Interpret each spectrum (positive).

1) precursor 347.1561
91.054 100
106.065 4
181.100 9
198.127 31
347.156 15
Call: Likely formula C22H22N2S ([M+H]+, ion C22H23N2S+). Likely class: Benzene and substituted derivatives. RT = 625 s.
Annotated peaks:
- 91.054: C7H7+
- 181.100: C14H13+
- 198.127: C14H16N+
- 347.156: C22H23N2S+ (precursor)
Chance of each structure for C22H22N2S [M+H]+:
- 1,1,3-tribenzylthiourea, S=C(NCc1ccccc1)N(Cc1ccccc1)Cc1ccccc1: 26%
- not listed: 74%

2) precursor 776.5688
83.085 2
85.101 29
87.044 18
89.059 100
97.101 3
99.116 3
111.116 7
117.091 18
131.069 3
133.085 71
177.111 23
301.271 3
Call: Likely formula C38H78O14 ([M+NH4]+, ion C38H82NO14+). Likely class: Organooxygen compounds. RT = 630 s.
Annotated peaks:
- 85.101: C6H13+
- 87.044: C4H7O2+
- 89.059: C4H9O2+
- 111.116: C8H15+
- 117.091: C6H13O2+
- 133.085: C6H13O3+
- 177.111: C8H17O4+
Chance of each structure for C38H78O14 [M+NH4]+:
- CCCCCCCCCCCCOCCOCCOCCOCCOCCOCCOCCOCCOCCOCCOCCOCCOCCO: 30%
- not listed: 70%

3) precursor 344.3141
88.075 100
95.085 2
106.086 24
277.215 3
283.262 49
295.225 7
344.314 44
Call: Likely formula C20H41NO3 ([M+H]+, ion C20H42NO3+). Likely class: Fatty Acyls. RT = 638 s.
Annotated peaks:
- 88.075: C4H10NO+
- 106.086: C4H12NO2+
- 283.262: C18H35O2+ (C2H7NO lost)
- 344.314: C20H42NO3+ (precursor)
Chance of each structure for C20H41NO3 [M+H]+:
- N,N-bis(2-hydroxyethyl)hexadecanamide, CCCCCCCCCCCCCCCC(=O)N(CCO)CCO: 45%
- 2-(2-hydroxyethylamino)ethyl hexadecanoate, CCCCCCCCCCCCCCCC(=O)OCCNCCO (in silico): 5%
- not listed: 50%

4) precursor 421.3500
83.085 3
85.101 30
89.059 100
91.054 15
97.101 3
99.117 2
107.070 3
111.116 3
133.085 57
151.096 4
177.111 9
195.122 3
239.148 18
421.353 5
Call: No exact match. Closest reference: Laureth-5, CCCCCCCCCCCCOCCOCCOCCOCCOCCO ([M+H]+ 407.3367), shifted by +14.0157 (+CH2). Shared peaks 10, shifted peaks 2. Ion C23H49O6+, neutral C23H48O6. Most simply one more CH2 (methylated form or homolog), position undetermined. The formula is firmer than the structure. RT = 652 s.
Annotated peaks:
- 85.101: C6H13+
- 97.101: C7H13+
- 99.117: C7H15+
- 111.116: C8H15+
- 151.096: C6H15O4+
- 195.122: C8H19O5+
- 239.148: C10H23O6+
- 421.353: C23H49O6+ (precursor)

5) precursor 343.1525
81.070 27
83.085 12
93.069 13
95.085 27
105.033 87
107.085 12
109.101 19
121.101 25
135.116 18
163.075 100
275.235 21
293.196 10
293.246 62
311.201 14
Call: Composition C20H23O5+; not identified further. Likely class: Benzene and substituted derivatives. May be an in-source fragment. RT = 628 s.
Annotated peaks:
- 81.070: C6H9+
- 83.085: C6H11+
- 93.069: C7H9+
- 95.085: C7H11+
- 105.033: C7H5O+
- 107.085: C8H11+
- 109.101: C8H13+
- 121.101: C9H13+
- 135.116: C10H15+
- 163.075: C10H11O2+

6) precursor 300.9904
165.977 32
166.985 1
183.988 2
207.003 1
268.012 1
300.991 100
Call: Likely formula C14H8N2S3 ([M+H]+, ion C14H9N2S3+). RT = 647 s.
Annotated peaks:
- 165.977: C7H4NS2+
- 300.991: C14H9N2S3+ (precursor)
Chance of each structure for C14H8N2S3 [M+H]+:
- 2-(1,3-benzothiazol-2-ylsulfanyl)-1,3-benzothiazole, c1ccc2sc(Sc3nc4ccccc4s3)nc2c1: 35%
- 1-isothiocyanato-4-(4-isothiocyanatophenyl)sulfanylbenzene, S=C=Nc1ccc(Sc2ccc(N=C=S)cc2)cc1: 6%
- not listed: 59%

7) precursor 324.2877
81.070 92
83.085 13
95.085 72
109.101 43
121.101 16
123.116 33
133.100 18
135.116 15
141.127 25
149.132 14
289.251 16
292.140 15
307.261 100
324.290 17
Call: Composition C20H38NO2+; not identified further. RT = 638 s.
Annotated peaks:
- 81.070: C6H9+
- 83.085: C6H11+
- 95.085: C7H11+
- 109.101: C8H13+
- 121.101: C9H13+
- 123.116: C9H15+
- 133.100: C10H13+
- 135.116: C10H15+
- 141.127: C9H17O+
- 149.132: C11H17+
- 289.251: C20H33O+ (H2O + NH3 lost)
- 307.261: C20H35O2+ (NH3 lost)
- 324.290: C20H38NO2+ (precursor)

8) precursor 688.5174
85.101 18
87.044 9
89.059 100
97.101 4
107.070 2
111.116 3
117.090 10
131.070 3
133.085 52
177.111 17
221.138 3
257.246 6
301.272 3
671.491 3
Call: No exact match. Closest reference: Polidocanol, CCCCCCCCCCCCOCCOCCOCCOCCOCCOCCOCCOCCOCCO ([M+NH4]+ 600.4681), shifted by +88.0524 (+C4H8O2). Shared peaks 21, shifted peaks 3. So [M+NH4]+ of C34H70O12. The link is tentative. RT = 646 s.
Annotated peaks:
- 85.101: C6H13+
- 87.044: C4H7O2+
- 89.059: C4H9O2+
- 97.101: C7H13+
- 107.070: C4H11O3+
- 111.116: C8H15+
- 117.090: C6H13O2+
- 131.070: C6H11O3+
- 133.085: C6H13O3+
- 177.111: C8H17O4+
- 221.138: C10H21O5+
- 257.246: C16H33O2+
- 301.272: C18H37O3+
- 671.491: C34H71O12+ (NH3 lost)

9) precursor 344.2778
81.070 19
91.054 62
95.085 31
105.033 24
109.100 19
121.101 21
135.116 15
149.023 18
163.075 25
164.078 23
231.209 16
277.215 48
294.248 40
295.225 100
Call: Likely formula C19H34O4 ([M+NH4]+, ion C19H38NO4+). RT = 629 s.
Annotated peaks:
- 81.070: C6H9+
- 91.054: C7H7+
- 95.085: C7H11+
- 105.033: C7H5O+
- 109.100: C8H13+
- 121.101: C9H13+
- 135.116: C10H15+
- 163.075: C10H11O2+
- 231.209: C17H27+
- 277.215: C18H29O2+ (CH9NO2 lost)
- 295.225: C18H31O3+ (CH7NO lost)

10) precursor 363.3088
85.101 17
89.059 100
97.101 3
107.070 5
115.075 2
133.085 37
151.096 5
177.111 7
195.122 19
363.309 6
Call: Composition C20H43O5+; not identified further. Likely class: Organooxygen compounds. RT = 653 s.
Annotated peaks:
- 85.101: C6H13+
- 107.070: C4H11O3+
- 151.096: C6H15O4+
- 195.122: C8H19O5+
- 363.309: C20H43O5+ (precursor)

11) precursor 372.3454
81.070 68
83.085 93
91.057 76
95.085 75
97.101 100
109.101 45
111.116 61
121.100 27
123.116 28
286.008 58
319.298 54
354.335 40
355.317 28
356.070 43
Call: Composition C22H46NO3+; not identified further. RT = 629 s.
Annotated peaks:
- 81.070: C6H9+
- 83.085: C6H11+
- 95.085: C7H11+
- 97.101: C7H13+
- 109.101: C8H13+
- 111.116: C8H15+
- 121.100: C9H13+
- 123.116: C9H15+
- 319.298: C22H39O+ (2 H2O + NH3 lost)
- 354.335: C22H44NO2+ (H2O lost)

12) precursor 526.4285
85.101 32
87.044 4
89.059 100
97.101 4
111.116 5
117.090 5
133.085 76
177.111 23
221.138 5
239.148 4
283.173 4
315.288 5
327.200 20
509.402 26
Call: Likely formula C27H56O8 ([M+NH4]+, ion C27H60NO8+). Likely class: Organooxygen compounds. RT = 644 s.
Annotated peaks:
- 85.101: C6H13+
- 111.116: C8H15+
- 117.090: C6H13O2+
- 239.148: C10H23O6+
- 327.200: C14H31O8+
- 509.402: C27H57O8+ (NH3 lost)
Chance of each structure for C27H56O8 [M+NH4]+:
- CCCCCCCCCCCCCOCCOCCOCCOCCOCCOCCOCCO: 19%
- CCCCCCCCCCCC(C)OCCOCCOCCOCCOCCOCCOCCO (in silico): 10%
- not listed: 71%

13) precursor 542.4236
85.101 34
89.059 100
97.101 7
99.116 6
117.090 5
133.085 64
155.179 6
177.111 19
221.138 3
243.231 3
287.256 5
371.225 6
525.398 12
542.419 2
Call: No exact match. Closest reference: Polidocanol, CCCCCCCCCCCCOCCOCCOCCOCCOCCOCCOCCOCCOCCO ([M+NH4]+ 600.4681), shifted by -58.0419 (-C3H6O). (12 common, 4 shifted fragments) Likely C27H56O9, observed as [M+NH4]+. Treat the relationship as a lead only. RT = 624 s.
Annotated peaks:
- 85.101: C6H13+
- 89.059: C4H9O2+
- 97.101: C7H13+
- 99.116: C7H15+
- 117.090: C6H13O2+
- 133.085: C6H13O3+
- 155.179: C11H23+
- 177.111: C8H17O4+
- 221.138: C10H21O5+
- 243.231: C15H31O2+
- 525.398: C27H57O9+ (NH3 lost)
- 542.419: C27H60NO9+ (precursor)

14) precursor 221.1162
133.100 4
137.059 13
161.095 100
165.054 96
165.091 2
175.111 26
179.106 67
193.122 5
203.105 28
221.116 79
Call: Composition C13H17O3+; not identified further. RT = 621 s.
Annotated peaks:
- 137.059: C8H9O2+ (C5H8O lost)
- 161.095: C11H13O+ (C2H4O2 lost)
- 165.054: C9H9O3+ (C4H8 lost)
- 175.111: C12H15O+ (CH2O2 lost)
- 179.106: C11H15O2+ (C2H2O lost)
- 193.122: C12H17O2+ (CO lost)
- 203.105: C13H15O2+ (H2O lost)
- 221.116: C13H17O3+ (precursor)

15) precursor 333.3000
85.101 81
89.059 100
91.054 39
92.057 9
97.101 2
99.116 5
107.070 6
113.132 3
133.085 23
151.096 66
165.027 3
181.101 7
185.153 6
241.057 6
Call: Composition C19H41O4+; not identified further. Likely class: Organooxygen compounds. RT = 648 s.
Annotated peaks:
- 85.101: C6H13+
- 91.054: C7H7+
- 99.116: C7H15+
- 107.070: C4H11O3+
- 151.096: C6H15O4+

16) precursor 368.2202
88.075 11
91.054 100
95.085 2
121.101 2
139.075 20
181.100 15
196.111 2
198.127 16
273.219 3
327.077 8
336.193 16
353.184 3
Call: Composition C23H30NO3+; not identified further. RT = 622 s.
Annotated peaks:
- 88.075: C4H10NO+
- 91.054: C7H7+
- 139.075: C8H11O2+
- 181.100: C14H13+
- 198.127: C14H16N+
- 336.193: C22H26NO2+ (CH4O lost)

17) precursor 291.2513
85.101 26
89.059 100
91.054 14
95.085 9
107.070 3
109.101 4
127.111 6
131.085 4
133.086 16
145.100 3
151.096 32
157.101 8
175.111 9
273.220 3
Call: Likely formula C16H34O4 ([M+H]+, ion C16H35O4+). Likely class: Organooxygen compounds. RT = 621 s.
Annotated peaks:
- 85.101: C6H13+
- 91.054: C7H7+
- 95.085: C7H11+
- 127.111: C8H15O+
- 151.096: C6H15O4+
Chance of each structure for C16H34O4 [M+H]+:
- 2-[2-(2-decoxyethoxy)ethoxy]ethanol, CCCCCCCCCCOCCOCCOCCO: 30%
- 2-[2-[2-(8-methylnonoxy)ethoxy]ethoxy]ethanol, CC(C)CCCCCCCOCCOCCOCCO: 16%
- 2-[2-[2-(7-methylnonoxy)ethoxy]ethoxy]ethanol, CCC(C)CCCCCCOCCOCCOCCO: 6%
- 2-[2-[2-(3-methylnonoxy)ethoxy]ethoxy]ethanol, CCCCCCC(C)CCOCCOCCOCCO: 6%
- not listed: 42%

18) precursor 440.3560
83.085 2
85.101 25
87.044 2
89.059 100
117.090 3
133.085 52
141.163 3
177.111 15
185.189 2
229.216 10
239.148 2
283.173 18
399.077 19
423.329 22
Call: Likely formula C22H46O7 ([M+NH4]+, ion C22H50NO7+). Likely class: Organooxygen compounds. RT = 619 s.
Annotated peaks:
- 85.101: C6H13+
- 89.059: C4H9O2+
- 133.085: C6H13O3+
- 177.111: C8H17O4+
- 229.216: C14H29O2+
- 283.173: C12H27O7+
- 423.329: C22H47O7+ (NH3 lost)
Chance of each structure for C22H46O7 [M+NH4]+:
- CCCCCCCCCCOCCOCCOCCOCCOCCOCCO: 45%
- CC(C)CCCCCCCOCCOCCOCCOCCOCCOCCO: 6%
- not listed: 49%

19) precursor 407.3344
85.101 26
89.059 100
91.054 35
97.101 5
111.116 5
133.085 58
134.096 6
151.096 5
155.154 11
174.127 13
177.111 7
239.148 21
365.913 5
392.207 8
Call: [M+H]+ of C22H46O6. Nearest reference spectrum Laureth-5, CCCCCCCCCCCCOCCOCCOCCOCCOCCO; the fit is partial, so an isomer is as likely. Branching and double-bond position are not determined by this spectrum. Class: Organooxygen compounds. RT = 639 s.
Annotated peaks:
- 85.101: C6H13+
- 97.101: C7H13+
- 111.116: C8H15+
- 151.096: C6H15O4+
- 239.148: C10H23O6+

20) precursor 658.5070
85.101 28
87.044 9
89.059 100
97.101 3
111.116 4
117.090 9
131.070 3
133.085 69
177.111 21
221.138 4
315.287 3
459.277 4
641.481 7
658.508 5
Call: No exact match. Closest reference: Polidocanol, CCCCCCCCCCCCOCCOCCOCCOCCOCCOCCOCCOCCOCCO ([M+NH4]+ 600.4681), shifted by +58.0419 (+C3H6O). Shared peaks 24, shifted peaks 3. So [M+NH4]+ of C33H68O11. Treat the relationship as a lead only. RT = 645 s.
Annotated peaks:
- 85.101: C6H13+
- 87.044: C4H7O2+
- 89.059: C4H9O2+
- 97.101: C7H13+
- 111.116: C8H15+
- 117.090: C6H13O2+
- 131.070: C6H11O3+
- 133.085: C6H13O3+
- 177.111: C8H17O4+
- 221.138: C10H21O5+
- 315.287: C19H39O3+
- 641.481: C33H69O11+ (NH3 lost)
- 658.508: C33H72NO11+ (precursor)

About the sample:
Source given for the study: environmental samples
MS platform: Q Exactive
Preparation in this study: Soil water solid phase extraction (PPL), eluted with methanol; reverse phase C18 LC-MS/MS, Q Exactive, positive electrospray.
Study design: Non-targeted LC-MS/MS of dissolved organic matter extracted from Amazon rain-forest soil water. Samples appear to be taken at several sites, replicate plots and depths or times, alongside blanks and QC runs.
This injection: extract: solid phase extraction (PPL), methanol; material: soil dissolved organic matter; method: C18 reverse phase, positive mode, Q Exactive; setting: Amazon rain-forest soil
Title: Soil DOM
